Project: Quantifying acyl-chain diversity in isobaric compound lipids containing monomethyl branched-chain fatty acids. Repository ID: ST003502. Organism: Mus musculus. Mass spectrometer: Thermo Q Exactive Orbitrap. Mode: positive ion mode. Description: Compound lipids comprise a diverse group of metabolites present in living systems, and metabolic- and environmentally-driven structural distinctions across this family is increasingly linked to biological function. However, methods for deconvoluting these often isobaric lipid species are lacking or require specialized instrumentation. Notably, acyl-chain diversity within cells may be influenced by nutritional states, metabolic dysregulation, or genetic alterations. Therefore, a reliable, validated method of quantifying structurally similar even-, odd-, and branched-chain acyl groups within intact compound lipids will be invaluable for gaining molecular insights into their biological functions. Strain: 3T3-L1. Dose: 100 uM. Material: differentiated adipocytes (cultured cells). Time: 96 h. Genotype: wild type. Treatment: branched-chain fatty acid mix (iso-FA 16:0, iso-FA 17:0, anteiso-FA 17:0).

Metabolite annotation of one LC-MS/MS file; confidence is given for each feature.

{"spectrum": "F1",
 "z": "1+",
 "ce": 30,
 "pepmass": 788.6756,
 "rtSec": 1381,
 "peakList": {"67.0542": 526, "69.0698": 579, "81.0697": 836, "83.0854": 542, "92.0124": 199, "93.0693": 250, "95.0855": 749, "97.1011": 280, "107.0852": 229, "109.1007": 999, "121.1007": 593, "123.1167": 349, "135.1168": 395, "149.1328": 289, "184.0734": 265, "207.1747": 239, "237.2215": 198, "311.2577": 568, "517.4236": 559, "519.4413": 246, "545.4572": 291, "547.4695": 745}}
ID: Level 3: TG 46:4 | C49H86O6 | [M+NH4]+.
Annotated peaks: 547.4695 C35H63O4+ | 519.4413 C33H59O4+ | 517.4236 C33H57O4+ | 311.2577 C19H35O3+ | 237.2215 C16H29O+ | 207.1747 C14H23O+ | 149.1328 C11H17+ | 135.1168 C10H15+ | 123.1167 C9H15+ | 121.1007 C9H13+ | 109.1007 C8H13+ | 107.0852 C8H11+ | 97.1011 C7H13+ | 95.0855 C7H11+ | 93.0693 C7H9+ | 83.0854 C6H11+ | 81.0697 C6H9+ | 69.0698 C5H9+ | 67.0542 C5H7+

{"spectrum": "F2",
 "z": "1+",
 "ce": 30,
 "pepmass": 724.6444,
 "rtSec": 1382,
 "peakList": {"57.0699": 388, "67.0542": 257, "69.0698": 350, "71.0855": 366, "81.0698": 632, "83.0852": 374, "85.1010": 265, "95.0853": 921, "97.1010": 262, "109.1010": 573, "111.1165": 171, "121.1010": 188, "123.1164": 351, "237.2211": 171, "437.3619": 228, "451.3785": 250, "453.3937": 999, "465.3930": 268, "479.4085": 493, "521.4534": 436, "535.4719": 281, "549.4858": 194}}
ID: Lipid: TG 41:1 (C44H82O6, [M+NH4]+).
Annotated peaks: 549.4858 C35H65O4+ | 535.4719 C34H63O4+ | 521.4534 C33H61O4+ | 479.4085 C30H55O4+ | 465.3930 C29H53O4+ | 453.3937 C28H53O4+ | 451.3785 C28H51O4+ | 437.3619 C27H49O4+ | 237.2211 C16H29O+ | 123.1164 C9H15+ | 121.1010 C9H13+ | 111.1165 C8H15+ | 109.1010 C8H13+ | 97.1010 C7H13+ | 95.0853 C7H11+ | 85.1010 C6H13+ | 83.0852 C6H11+ | 81.0698 C6H9+ | 71.0855 C5H11+ | 69.0698 C5H9+ | 67.0542 C5H7+ | 57.0699 C4H9+

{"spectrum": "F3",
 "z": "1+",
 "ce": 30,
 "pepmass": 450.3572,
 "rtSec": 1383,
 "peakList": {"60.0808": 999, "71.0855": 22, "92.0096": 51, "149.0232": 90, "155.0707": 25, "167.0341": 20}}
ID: Ion formula C27H48NO4+; adduct and structure open. Estimated probability 0.97.
Annotated peaks: 149.0232 C8H5O3+ | 60.0808 C3H10N+

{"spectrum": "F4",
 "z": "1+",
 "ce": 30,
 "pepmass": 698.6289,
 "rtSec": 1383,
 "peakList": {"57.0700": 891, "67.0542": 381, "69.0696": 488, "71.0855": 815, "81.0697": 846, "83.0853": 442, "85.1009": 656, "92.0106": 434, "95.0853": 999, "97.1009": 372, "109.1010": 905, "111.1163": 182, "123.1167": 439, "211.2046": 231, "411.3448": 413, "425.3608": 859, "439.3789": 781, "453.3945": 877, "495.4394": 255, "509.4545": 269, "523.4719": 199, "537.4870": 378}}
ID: triacylglycerol; TG 39:0; C42H80O6; [M+NH4]+.
Annotated peaks: 537.4870 C34H65O4+ | 523.4719 C33H63O4+ | 509.4545 C32H61O4+ | 495.4394 C31H59O4+ | 425.3608 C26H49O4+ | 411.3448 C25H47O4+ | 211.2046 C14H27O+ | 123.1167 C9H15+ | 111.1163 C8H15+ | 109.1010 C8H13+ | 97.1009 C7H13+ | 95.0853 C7H11+ | 85.1009 C6H13+ | 83.0853 C6H11+ | 81.0697 C6H9+ | 71.0855 C5H11+ | 69.0696 C5H9+ | 67.0542 C5H7+ | 57.0700 C4H9+

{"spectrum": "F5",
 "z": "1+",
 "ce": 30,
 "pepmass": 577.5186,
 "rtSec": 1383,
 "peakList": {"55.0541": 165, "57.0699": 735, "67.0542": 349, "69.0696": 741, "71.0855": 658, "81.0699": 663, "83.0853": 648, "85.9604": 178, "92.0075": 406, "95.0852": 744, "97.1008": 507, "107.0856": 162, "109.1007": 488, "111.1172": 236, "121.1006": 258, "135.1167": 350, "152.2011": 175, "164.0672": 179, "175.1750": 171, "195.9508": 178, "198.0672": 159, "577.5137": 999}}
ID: Unknown.

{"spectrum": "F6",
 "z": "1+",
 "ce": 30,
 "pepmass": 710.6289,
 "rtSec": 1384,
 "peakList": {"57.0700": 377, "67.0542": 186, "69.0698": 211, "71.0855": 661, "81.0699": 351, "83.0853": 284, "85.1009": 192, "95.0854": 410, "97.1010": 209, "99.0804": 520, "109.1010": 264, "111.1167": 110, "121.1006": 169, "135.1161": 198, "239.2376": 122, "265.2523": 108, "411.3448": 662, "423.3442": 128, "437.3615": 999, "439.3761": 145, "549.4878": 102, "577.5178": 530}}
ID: Level 3: TG 40:1 | C43H80O6 | [M+NH4]+.
Annotated peaks: 577.5178 C37H69O4+ | 549.4878 C35H65O4+ | 439.3761 C27H51O4+ | 437.3615 C27H49O4+ | 411.3448 C25H47O4+ | 265.2523 C18H33O+ | 135.1161 C10H15+ | 121.1006 C9H13+ | 111.1167 C8H15+ | 109.1010 C8H13+ | 99.0804 C6H11O+ | 97.1010 C7H13+ | 95.0854 C7H11+ | 85.1009 C6H13+ | 83.0853 C6H11+ | 81.0699 C6H9+ | 71.0855 C5H11+ | 69.0698 C5H9+ | 67.0542 C5H7+ | 57.0700 C4H9+

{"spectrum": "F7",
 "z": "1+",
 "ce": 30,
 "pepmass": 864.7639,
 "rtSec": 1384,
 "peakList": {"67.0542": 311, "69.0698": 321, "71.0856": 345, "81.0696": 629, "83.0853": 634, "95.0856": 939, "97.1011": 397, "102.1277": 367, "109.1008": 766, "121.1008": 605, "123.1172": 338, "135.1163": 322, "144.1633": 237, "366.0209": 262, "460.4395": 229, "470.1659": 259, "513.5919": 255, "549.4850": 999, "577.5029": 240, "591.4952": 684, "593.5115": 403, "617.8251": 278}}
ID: Ion formula C53H102NO7+; adduct and structure open. Likely class: Glycerolipids. Estimated probability 0.94.
Annotated peaks: 593.5115 C37H69O5+ | 591.4952 C37H67O5+ | 577.5029 C33H69O7+ | 549.4850 C35H65O4+ | 135.1163 C10H15+ | 123.1172 C9H15+ | 121.1008 C9H13+ | 109.1008 C8H13+ | 97.1011 C7H13+ | 95.0856 C7H11+ | 83.0853 C6H11+ | 81.0696 C6H9+ | 71.0856 C5H11+ | 69.0698 C5H9+ | 67.0542 C5H7+

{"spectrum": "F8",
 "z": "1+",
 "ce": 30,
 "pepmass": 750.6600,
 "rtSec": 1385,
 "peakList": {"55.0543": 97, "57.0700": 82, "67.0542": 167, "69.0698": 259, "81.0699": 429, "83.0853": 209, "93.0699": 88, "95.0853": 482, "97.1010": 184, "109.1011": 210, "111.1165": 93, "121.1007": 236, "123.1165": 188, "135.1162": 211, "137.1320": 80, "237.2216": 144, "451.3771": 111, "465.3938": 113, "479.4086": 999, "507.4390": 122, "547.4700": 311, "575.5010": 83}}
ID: Level 3: TG 43:2 | C46H84O6 | [M+NH4]+. Only the total of carbons and double bonds is known.
Annotated peaks: 575.5010 C37H67O4+ | 547.4700 C35H63O4+ | 507.4390 C32H59O4+ | 479.4086 C30H55O4+ | 465.3938 C29H53O4+ | 451.3771 C28H51O4+ | 237.2216 C16H29O+ | 137.1320 C10H17+ | 135.1162 C10H15+ | 123.1165 C9H15+ | 121.1007 C9H13+ | 111.1165 C8H15+ | 109.1011 C8H13+ | 97.1010 C7H13+ | 95.0853 C7H11+ | 93.0699 C7H9+ | 83.0853 C6H11+ | 81.0699 C6H9+ | 69.0698 C5H9+ | 67.0542 C5H7+ | 57.0700 C4H9+ | 55.0543 C4H7+

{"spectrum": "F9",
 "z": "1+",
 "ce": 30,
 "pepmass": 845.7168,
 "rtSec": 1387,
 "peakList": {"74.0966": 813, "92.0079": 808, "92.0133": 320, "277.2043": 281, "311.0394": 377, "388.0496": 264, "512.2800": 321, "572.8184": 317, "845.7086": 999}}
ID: Unknown.

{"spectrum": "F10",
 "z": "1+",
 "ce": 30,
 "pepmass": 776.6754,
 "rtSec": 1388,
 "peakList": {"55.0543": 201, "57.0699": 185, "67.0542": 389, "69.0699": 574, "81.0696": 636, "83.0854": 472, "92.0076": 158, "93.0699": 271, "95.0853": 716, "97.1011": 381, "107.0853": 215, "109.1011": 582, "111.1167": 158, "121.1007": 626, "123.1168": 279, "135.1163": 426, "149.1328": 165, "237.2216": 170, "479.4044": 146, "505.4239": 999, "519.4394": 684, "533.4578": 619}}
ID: Lipid: TG 45:3 (C48H86O6, [M+NH4]+).
Annotated peaks: 519.4394 C33H59O4+ | 505.4239 C32H57O4+ | 237.2216 C16H29O+ | 149.1328 C11H17+ | 135.1163 C10H15+ | 123.1168 C9H15+ | 121.1007 C9H13+ | 111.1167 C8H15+ | 109.1011 C8H13+ | 107.0853 C8H11+ | 97.1011 C7H13+ | 95.0853 C7H11+ | 93.0699 C7H9+ | 83.0854 C6H11+ | 81.0696 C6H9+ | 69.0699 C5H9+ | 67.0542 C5H7+ | 57.0699 C4H9+ | 55.0543 C4H7+

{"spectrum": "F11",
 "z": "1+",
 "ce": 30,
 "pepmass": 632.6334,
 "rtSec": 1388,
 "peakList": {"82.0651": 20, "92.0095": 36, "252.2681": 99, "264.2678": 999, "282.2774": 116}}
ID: [M+H-H2O]+ of Cer 18:1;O2/24:0, C42H83NO3 (rule-based lipid annotation).
Annotated peaks: 282.2774 C18H36NO+ | 264.2678 C18H34N+ | 252.2681 C17H34N+

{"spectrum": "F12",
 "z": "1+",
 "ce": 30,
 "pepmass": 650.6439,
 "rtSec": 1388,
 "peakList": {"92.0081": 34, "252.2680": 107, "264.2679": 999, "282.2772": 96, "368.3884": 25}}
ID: Fragments are those of a ceramide. Mass fits Cer 18:1;O2/24:0, C42H83NO3, as [M+H]+.
Annotated peaks: 264.2679 C18H34N+ | 252.2680 C17H34N+

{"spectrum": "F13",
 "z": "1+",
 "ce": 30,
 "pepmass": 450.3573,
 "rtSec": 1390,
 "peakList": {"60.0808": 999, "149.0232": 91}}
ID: Ion formula probably C27H48NO4+. Estimated probability 0.56.
Annotated peaks: 149.0232 C8H5O3+ | 60.0808 C3H10N+

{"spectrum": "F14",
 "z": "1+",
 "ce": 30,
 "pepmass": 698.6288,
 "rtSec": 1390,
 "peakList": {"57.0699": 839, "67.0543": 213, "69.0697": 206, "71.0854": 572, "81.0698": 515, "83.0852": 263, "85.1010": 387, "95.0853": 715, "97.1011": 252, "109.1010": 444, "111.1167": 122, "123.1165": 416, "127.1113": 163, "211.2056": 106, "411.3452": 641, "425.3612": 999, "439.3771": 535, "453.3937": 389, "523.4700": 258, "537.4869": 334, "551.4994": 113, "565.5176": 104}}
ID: [M+NH4]+ of TG 39:0, C42H80O6 (rule-based lipid annotation).
Annotated peaks: 565.5176 C36H69O4+ | 537.4869 C34H65O4+ | 523.4700 C33H63O4+ | 453.3937 C28H53O4+ | 439.3771 C27H51O4+ | 425.3612 C26H49O4+ | 411.3452 C25H47O4+ | 211.2056 C14H27O+ | 127.1113 C8H15O+ | 123.1165 C9H15+ | 111.1167 C8H15+ | 109.1010 C8H13+ | 97.1011 C7H13+ | 95.0853 C7H11+ | 85.1010 C6H13+ | 83.0852 C6H11+ | 81.0698 C6H9+ | 71.0854 C5H11+ | 69.0697 C5H9+ | 67.0543 C5H7+ | 57.0699 C4H9+

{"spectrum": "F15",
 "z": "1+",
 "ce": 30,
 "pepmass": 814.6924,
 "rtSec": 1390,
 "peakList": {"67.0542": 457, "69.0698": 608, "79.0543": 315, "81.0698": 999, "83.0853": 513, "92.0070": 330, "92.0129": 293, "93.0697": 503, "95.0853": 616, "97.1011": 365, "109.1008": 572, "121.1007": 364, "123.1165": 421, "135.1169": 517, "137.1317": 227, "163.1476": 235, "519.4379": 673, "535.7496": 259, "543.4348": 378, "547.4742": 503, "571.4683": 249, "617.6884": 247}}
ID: Ion formula C51H92NO6+; adduct and structure open. Estimated probability 1.00.
Annotated peaks: 519.4379 C33H59O4+ | 163.1476 C12H19+ | 137.1317 C10H17+ | 135.1169 C10H15+ | 123.1165 C9H15+ | 121.1007 C9H13+ | 109.1008 C8H13+ | 97.1011 C7H13+ | 95.0853 C7H11+ | 93.0697 C7H9+ | 83.0853 C6H11+ | 81.0698 C6H9+ | 79.0543 C6H7+ | 69.0698 C5H9+ | 67.0542 C5H7+

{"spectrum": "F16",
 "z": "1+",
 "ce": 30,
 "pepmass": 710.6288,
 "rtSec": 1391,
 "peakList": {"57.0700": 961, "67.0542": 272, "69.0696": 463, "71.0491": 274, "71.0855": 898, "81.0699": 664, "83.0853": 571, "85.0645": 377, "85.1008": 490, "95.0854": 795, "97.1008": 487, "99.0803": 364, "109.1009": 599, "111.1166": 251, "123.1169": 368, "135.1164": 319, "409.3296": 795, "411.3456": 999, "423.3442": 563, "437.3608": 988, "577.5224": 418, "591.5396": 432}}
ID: [M+NH4]+ of TG 40:1, C43H80O6 (rule-based lipid annotation).
Annotated peaks: 437.3608 C27H49O4+ | 411.3456 C25H47O4+ | 409.3296 C25H45O4+ | 135.1164 C10H15+ | 123.1169 C9H15+ | 111.1166 C8H15+ | 109.1009 C8H13+ | 99.0803 C6H11O+ | 97.1008 C7H13+ | 95.0854 C7H11+ | 85.1008 C6H13+ | 85.0645 C5H9O+ | 83.0853 C6H11+ | 81.0699 C6H9+ | 71.0855 C5H11+ | 71.0491 C4H7O+ | 69.0696 C5H9+ | 67.0542 C5H7+ | 57.0700 C4H9+

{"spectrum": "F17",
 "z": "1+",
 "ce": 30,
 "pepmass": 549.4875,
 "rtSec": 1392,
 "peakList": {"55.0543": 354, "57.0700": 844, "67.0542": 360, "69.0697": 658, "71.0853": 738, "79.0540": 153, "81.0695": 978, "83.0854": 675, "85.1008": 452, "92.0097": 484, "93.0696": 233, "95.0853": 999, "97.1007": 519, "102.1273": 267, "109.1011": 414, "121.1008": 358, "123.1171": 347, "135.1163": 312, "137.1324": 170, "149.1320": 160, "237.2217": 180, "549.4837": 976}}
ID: Likely formula C35H66O5 ([M+H-H2O]+, ion C35H65O4+). Likely class: Glycerolipids. Estimated probability 0.96.
Annotated peaks: 549.4837 C35H65O4+ (precursor) | 149.1320 C11H17+ | 137.1324 C10H17+ | 135.1163 C10H15+ | 123.1171 C9H15+ | 121.1008 C9H13+ | 109.1011 C8H13+ | 97.1007 C7H13+ | 95.0853 C7H11+ | 93.0696 C7H9+ | 85.1008 C6H13+ | 83.0854 C6H11+ | 81.0695 C6H9+ | 79.0540 C6H7+ | 71.0853 C5H11+ | 69.0697 C5H9+ | 67.0542 C5H7+ | 57.0700 C4H9+ | 55.0543 C4H7+

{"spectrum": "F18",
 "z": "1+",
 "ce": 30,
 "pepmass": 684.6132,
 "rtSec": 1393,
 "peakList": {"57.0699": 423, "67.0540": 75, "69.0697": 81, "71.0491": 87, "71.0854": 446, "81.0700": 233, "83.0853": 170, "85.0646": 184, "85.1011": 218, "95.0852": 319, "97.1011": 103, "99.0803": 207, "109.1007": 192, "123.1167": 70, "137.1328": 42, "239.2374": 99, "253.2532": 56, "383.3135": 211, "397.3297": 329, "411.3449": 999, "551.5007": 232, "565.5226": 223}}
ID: triacylglycerol; TG 38:0; C41H78O6; [M+NH4]+.
Annotated peaks: 551.5007 C35H67O4+ | 411.3449 C25H47O4+ | 397.3297 C24H45O4+ | 383.3135 C23H43O4+ | 137.1328 C10H17+ | 123.1167 C9H15+ | 109.1007 C8H13+ | 99.0803 C6H11O+ | 97.1011 C7H13+ | 95.0852 C7H11+ | 85.1011 C6H13+ | 85.0646 C5H9O+ | 83.0853 C6H11+ | 81.0700 C6H9+ | 71.0854 C5H11+ | 71.0491 C4H7O+ | 69.0697 C5H9+ | 67.0540 C5H7+ | 57.0699 C4H9+

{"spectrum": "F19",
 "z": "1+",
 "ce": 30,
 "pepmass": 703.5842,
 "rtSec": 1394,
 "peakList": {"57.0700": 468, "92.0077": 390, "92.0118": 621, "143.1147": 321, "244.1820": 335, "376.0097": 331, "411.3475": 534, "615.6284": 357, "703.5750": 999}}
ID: Unknown.

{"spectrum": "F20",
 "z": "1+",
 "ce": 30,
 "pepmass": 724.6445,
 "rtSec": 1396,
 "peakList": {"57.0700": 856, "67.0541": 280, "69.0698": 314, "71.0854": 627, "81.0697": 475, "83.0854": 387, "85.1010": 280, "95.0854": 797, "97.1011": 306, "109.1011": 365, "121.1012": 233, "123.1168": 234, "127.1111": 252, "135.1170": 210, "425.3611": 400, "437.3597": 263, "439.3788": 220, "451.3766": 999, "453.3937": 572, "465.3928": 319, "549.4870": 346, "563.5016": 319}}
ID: Level 3: TG 41:1 | C44H82O6 | [M+NH4]+. Only the total of carbons and double bonds is known.
Annotated peaks: 563.5016 C36H67O4+ | 549.4870 C35H65O4+ | 465.3928 C29H53O4+ | 453.3937 C28H53O4+ | 451.3766 C28H51O4+ | 425.3611 C26H49O4+ | 135.1170 C10H15+ | 127.1111 C8H15O+ | 123.1168 C9H15+ | 121.1012 C9H13+ | 109.1011 C8H13+ | 97.1011 C7H13+ | 95.0854 C7H11+ | 85.1010 C6H13+ | 83.0854 C6H11+ | 81.0697 C6H9+ | 71.0854 C5H11+ | 69.0698 C5H9+ | 67.0541 C5H7+ | 57.0700 C4H9+

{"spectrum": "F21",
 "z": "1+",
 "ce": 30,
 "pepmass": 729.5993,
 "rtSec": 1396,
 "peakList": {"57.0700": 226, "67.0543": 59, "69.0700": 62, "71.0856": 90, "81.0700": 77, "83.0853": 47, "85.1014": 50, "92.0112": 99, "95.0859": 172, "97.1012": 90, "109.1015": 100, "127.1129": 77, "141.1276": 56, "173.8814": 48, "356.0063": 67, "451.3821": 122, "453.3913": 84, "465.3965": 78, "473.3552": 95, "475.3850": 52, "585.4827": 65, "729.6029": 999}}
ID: Ion formula probably C44H82NaO6+.
Annotated peaks: 729.6029 C44H82NaO6+ (precursor) | 585.4827 C36H66NaO4+ | 141.1276 C9H17O+ | 109.1015 C8H13+ | 97.1012 C7H13+ | 95.0859 C7H11+ | 85.1014 C6H13+ | 83.0853 C6H11+ | 81.0700 C6H9+ | 71.0856 C5H11+ | 69.0700 C5H9+ | 67.0543 C5H7+ | 57.0700 C4H9+

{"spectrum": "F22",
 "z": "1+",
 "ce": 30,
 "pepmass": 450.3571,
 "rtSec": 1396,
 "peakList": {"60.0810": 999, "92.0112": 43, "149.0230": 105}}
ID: Ion formula C27H48NO4+; adduct and structure open. Estimated probability 0.97.
Annotated peaks: 149.0230 C8H5O3+ | 60.0810 C3H10N+

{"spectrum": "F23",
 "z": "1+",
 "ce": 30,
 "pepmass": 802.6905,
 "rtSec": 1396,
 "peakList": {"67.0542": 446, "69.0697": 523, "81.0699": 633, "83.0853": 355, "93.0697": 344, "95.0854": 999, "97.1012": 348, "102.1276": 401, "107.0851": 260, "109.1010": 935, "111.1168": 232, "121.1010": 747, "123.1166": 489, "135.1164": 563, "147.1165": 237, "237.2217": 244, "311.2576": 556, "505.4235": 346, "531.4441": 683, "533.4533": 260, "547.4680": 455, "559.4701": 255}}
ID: Ion formula C50H92NO6+; adduct and structure open. Estimated probability 0.94.
Annotated peaks: 559.4701 C36H63O4+ | 533.4533 C34H61O4+ | 505.4235 C32H57O4+ | 311.2576 C19H35O3+ | 147.1165 C11H15+ | 135.1164 C10H15+ | 123.1166 C9H15+ | 121.1010 C9H13+ | 111.1168 C8H15+ | 109.1010 C8H13+ | 107.0851 C8H11+ | 97.1012 C7H13+ | 95.0854 C7H11+ | 93.0697 C7H9+ | 83.0853 C6H11+ | 81.0699 C6H9+ | 69.0697 C5H9+ | 67.0542 C5H7+

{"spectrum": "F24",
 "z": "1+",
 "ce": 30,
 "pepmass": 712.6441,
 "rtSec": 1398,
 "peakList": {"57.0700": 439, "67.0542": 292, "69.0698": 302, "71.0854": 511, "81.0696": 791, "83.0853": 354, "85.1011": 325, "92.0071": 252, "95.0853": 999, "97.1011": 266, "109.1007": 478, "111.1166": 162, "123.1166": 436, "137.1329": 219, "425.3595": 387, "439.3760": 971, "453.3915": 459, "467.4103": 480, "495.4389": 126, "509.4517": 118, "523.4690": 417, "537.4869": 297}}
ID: triacylglycerol; TG 40:0; C43H82O6; [M+NH4]+.
Annotated peaks: 537.4869 C34H65O4+ | 523.4690 C33H63O4+ | 495.4389 C31H59O4+ | 453.3915 C28H53O4+ | 439.3760 C27H51O4+ | 137.1329 C10H17+ | 123.1166 C9H15+ | 111.1166 C8H15+ | 109.1007 C8H13+ | 97.1011 C7H13+ | 95.0853 C7H11+ | 85.1011 C6H13+ | 83.0853 C6H11+ | 81.0696 C6H9+ | 71.0854 C5H11+ | 69.0698 C5H9+ | 67.0542 C5H7+ | 57.0700 C4H9+

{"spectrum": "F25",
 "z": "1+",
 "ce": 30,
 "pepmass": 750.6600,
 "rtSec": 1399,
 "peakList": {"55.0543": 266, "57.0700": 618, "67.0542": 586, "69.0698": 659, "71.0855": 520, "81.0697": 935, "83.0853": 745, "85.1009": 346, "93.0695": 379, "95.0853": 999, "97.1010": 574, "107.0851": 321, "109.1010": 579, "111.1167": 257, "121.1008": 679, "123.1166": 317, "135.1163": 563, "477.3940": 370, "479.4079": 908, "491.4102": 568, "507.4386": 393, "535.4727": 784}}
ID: Ion formula C46H88NO6+; adduct and structure open. Estimated probability 0.99.
Annotated peaks: 507.4386 C32H59O4+ | 479.4079 C30H55O4+ | 477.3940 C30H53O4+ | 135.1163 C10H15+ | 123.1166 C9H15+ | 121.1008 C9H13+ | 111.1167 C8H15+ | 109.1010 C8H13+ | 107.0851 C8H11+ | 97.1010 C7H13+ | 95.0853 C7H11+ | 93.0695 C7H9+ | 85.1009 C6H13+ | 83.0853 C6H11+ | 81.0697 C6H9+ | 71.0855 C5H11+ | 69.0698 C5H9+ | 67.0542 C5H7+ | 57.0700 C4H9+ | 55.0543 C4H7+
